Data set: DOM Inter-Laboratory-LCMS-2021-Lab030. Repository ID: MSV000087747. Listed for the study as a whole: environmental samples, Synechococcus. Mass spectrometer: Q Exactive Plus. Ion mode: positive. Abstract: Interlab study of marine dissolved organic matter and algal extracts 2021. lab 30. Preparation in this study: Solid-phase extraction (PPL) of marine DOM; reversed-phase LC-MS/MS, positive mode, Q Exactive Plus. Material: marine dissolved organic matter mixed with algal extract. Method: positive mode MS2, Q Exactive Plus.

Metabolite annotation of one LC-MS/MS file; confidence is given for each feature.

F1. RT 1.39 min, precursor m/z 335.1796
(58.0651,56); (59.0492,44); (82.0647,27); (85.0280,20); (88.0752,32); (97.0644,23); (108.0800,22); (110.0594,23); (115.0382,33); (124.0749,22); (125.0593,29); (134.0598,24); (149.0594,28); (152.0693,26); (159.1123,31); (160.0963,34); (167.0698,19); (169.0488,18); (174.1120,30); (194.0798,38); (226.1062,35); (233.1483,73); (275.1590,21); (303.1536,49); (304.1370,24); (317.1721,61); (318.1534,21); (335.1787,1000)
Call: Composition C14H27N2O7+; not identified further. This ion alone may not settle the call.
Annotated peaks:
  335.1787 precursor
  318.1534 C14H24NO7+
  304.1370 C13H22NO7+
  303.1536 C13H23N2O6+
  275.1590 C12H23N2O5+
  233.1483 C10H21N2O4+
  226.1062 C11H16NO4+
  174.1120 C8H16NO3+
  169.0488 C8H9O4+
  167.0698 C9H11O3+
  160.0963 C7H14NO3+
  159.1123 C7H15N2O2+
  152.0693 C8H10NO2+
  149.0594 C9H9O2+
  134.0598 C8H8NO+
  125.0593 C7H9O2+
  124.0749 C7H10NO+
  115.0382 C5H7O3+
  110.0594 C6H8NO+
  108.0800 C7H10N+
  97.0644 C6H9O+
  88.0752 C4H10NO+
  85.0280 C4H5O2+
  82.0647 C5H8N+
  59.0492 C3H7O+
  58.0651 C3H8N+

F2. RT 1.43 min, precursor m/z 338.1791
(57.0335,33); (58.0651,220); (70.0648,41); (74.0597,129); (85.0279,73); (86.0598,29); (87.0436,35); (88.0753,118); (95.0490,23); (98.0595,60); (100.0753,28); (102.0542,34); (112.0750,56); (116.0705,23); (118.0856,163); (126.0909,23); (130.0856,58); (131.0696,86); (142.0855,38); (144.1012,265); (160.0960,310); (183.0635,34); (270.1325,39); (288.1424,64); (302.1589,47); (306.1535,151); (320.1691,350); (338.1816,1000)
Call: No annotation.

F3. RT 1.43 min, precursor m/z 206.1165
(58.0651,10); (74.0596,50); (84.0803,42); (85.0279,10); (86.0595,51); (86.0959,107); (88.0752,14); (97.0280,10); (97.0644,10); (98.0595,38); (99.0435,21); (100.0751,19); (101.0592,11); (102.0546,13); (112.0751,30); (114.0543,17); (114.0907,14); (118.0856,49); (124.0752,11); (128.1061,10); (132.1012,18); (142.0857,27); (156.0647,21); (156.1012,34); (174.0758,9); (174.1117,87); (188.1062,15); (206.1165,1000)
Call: Composition C12H16NO2+; not identified further.
Annotated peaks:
  206.1165 precursor
  188.1062 C12H14NO+
  156.1012 C8H14NO2+
  142.0857 C7H12NO2+
  124.0752 C7H10NO+
  118.0856 C5H12NO2+
  114.0907 C6H12NO+
  114.0543 C5H8NO2+
  112.0751 C6H10NO+
  102.0546 C4H8NO2+
  101.0592 C5H9O2+
  100.0751 C5H10NO+
  99.0435 C5H7O2+
  98.0595 C5H8NO+
  97.0644 C6H9O+
  97.0280 C5H5O2+
  88.0752 C4H10NO+
  86.0959 C5H12N+
  86.0595 C4H8NO+
  85.0279 C4H5O2+
  84.0803 C5H10N+
  74.0596 C3H8NO+
  58.0651 C3H8N+
